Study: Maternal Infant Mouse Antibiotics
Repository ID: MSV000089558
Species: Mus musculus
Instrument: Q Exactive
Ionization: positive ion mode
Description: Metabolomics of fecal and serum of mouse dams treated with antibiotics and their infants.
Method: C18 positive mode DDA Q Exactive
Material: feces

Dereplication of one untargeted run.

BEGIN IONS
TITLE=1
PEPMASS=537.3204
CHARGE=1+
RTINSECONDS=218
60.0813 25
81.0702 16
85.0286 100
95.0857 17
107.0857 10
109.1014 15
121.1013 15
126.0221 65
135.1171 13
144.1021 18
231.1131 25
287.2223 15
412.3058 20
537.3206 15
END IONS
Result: Ion C25H49N2O8S+, likely [M+H]+ of C25H48N2O8S; structure open. Likely class: Fatty Acyls. Estimated probability 0.95.
Possible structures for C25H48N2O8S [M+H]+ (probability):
- C[N+](C)(C)CC(CC(=O)[O-])OC(=O)CCCCCCCCCCCCCCC(=O)NCCS(=O)(=O)O (in silico): 0.21
- none of these: 0.79
Annotated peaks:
- 537.3206 C25H49N2O8S+ precursor
- 412.3058 C23H42NO5+
- 287.2223 C16H31O4+
- 231.1131 C13H15N2O2+
- 144.1021 C7H14NO2+
- 135.1171 C10H15+
- 126.0221 C2H8NO3S+
- 109.1014 C8H13+
- 107.0857 C8H11+
- 95.0857 C7H11+
- 85.0286 C4H5O2+
- 81.0702 C6H9+
- 60.0813 C3H10N+

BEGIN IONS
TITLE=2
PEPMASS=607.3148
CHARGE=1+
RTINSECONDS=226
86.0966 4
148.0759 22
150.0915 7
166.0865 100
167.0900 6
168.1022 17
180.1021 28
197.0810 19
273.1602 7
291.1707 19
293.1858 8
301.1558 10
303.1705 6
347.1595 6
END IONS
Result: Ion C33H43N4O7+, likely [M+H]+ of C33H42N4O7; structure open. Likely class: Tetrapyrroles and derivatives. Estimated probability 0.93.
Annotated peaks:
- 347.1595 C18H23N2O5+
- 303.1705 C17H23N2O3+
- 301.1558 C17H21N2O3+
- 293.1858 C16H25N2O3+
- 291.1707 C16H23N2O3+
- 273.1602 C16H21N2O2+
- 197.0810 C10H13O4+
- 180.1021 C10H14NO2+
- 168.1022 C9H14NO2+
- 166.0865 C9H12NO2+
- 150.0915 C9H12NO+
- 148.0759 C9H10NO+
- 86.0966 C5H12N+

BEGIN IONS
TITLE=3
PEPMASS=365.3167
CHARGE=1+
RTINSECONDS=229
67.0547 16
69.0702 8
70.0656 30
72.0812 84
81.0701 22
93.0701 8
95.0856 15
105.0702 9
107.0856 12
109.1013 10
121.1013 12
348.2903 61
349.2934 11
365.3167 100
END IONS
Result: The ion is C22H41N2O2+. Estimated probability 0.99.
Annotated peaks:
- 365.3167 C22H41N2O2+ precursor
- 348.2903 C22H38NO2+ (loss of NH3)
- 109.1013 C8H13+
- 107.0856 C8H11+
- 105.0702 C8H9+
- 95.0856 C7H11+
- 93.0701 C7H9+
- 81.0701 C6H9+
- 72.0812 C4H10N+
- 70.0656 C4H8N+
- 69.0702 C5H9+
- 67.0547 C5H7+

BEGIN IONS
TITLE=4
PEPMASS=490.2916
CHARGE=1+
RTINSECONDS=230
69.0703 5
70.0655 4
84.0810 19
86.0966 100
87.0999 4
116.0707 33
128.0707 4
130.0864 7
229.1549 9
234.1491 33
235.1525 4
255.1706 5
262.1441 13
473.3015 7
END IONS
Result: Ion C26H40N3O6+, likely [M+H]+ of C26H39N3O6; structure open. Likely class: Carboxylic acids and derivatives. Estimated probability 0.96.
Annotated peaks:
- 262.1441 C15H20NO3+
- 255.1706 C13H23N2O3+
- 234.1491 C14H20NO2+
- 229.1549 C11H21N2O3+
- 130.0864 C6H12NO2+
- 128.0707 C6H10NO2+
- 116.0707 C5H10NO2+
- 86.0966 C5H12N+
- 84.0810 C5H10N+
- 70.0655 C4H8N+
- 69.0703 C5H9+

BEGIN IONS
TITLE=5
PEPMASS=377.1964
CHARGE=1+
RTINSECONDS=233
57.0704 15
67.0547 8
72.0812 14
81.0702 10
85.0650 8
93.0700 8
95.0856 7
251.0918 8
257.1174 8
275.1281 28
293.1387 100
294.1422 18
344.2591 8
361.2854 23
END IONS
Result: Ion C21H29O6+, likely [M+H]+ of C21H28O6; structure open. Estimated probability 0.92.
Annotated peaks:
- 293.1387 C16H21O5+ (loss of C5H8O)
- 275.1281 C16H19O4+
- 257.1174 C16H17O3+
- 251.0918 C13H15O5+
- 95.0856 C7H11+
- 93.0700 C7H9+
- 85.0650 C5H9O+
- 81.0702 C6H9+
- 67.0547 C5H7+
- 57.0704 C4H9+

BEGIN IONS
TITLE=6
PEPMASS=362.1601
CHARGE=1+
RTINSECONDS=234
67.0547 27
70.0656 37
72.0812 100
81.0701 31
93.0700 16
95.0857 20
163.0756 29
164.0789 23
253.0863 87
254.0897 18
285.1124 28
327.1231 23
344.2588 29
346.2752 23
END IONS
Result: The ion is C19H24NO6+. Estimated probability 0.92.
Annotated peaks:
- 327.1231 C19H19O5+ (loss of H2O + NH3)
- 285.1124 C17H17O4+ (loss of C2H7NO2)
- 253.0863 C16H13O3+
- 163.0756 C10H11O2+
- 95.0857 C7H11+
- 93.0700 C7H9+
- 81.0701 C6H9+
- 67.0547 C5H7+

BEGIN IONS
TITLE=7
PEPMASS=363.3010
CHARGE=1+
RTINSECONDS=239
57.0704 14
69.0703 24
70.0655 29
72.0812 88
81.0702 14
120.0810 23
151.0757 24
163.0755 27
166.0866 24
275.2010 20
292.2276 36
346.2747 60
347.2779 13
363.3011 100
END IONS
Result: The ion is C22H39N2O2+. Estimated probability 0.95.
Annotated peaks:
- 363.3011 C22H39N2O2+ precursor
- 346.2747 C22H36NO2+ (loss of NH3)
- 292.2276 C18H30NO2+ (loss of C4H9N)
- 275.2010 C18H27O2+ (loss of C4H12N2)
- 166.0866 C9H12NO2+
- 163.0755 C10H11O2+
- 151.0757 C9H11O2+
- 120.0810 C8H10N+
- 81.0702 C6H9+
- 72.0812 C4H10N+
- 70.0655 C4H8N+
- 69.0703 C5H9+
- 57.0704 C4H9+

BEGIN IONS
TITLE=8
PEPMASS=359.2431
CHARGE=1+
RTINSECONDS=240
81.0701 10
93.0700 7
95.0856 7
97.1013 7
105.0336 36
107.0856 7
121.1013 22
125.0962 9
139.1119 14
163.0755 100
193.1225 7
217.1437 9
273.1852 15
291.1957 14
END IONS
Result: Ion C19H35O6+, likely [M+H]+ of C19H34O6; structure open. Likely class: Fatty Acyls. Estimated probability 0.98.
Annotated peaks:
- 291.1957 C18H27O3+ (loss of CH8O3)
- 273.1852 C18H25O2+ (loss of CH10O4)
- 217.1437 C11H21O4+
- 193.1225 C12H17O2+
- 163.0755 C10H11O2+
- 139.1119 C9H15O+
- 125.0962 C8H13O+
- 107.0856 C8H11+
- 105.0336 C7H5O+
- 97.1013 C7H13+
- 95.0856 C7H11+
- 93.0700 C7H9+
- 81.0701 C6H9+
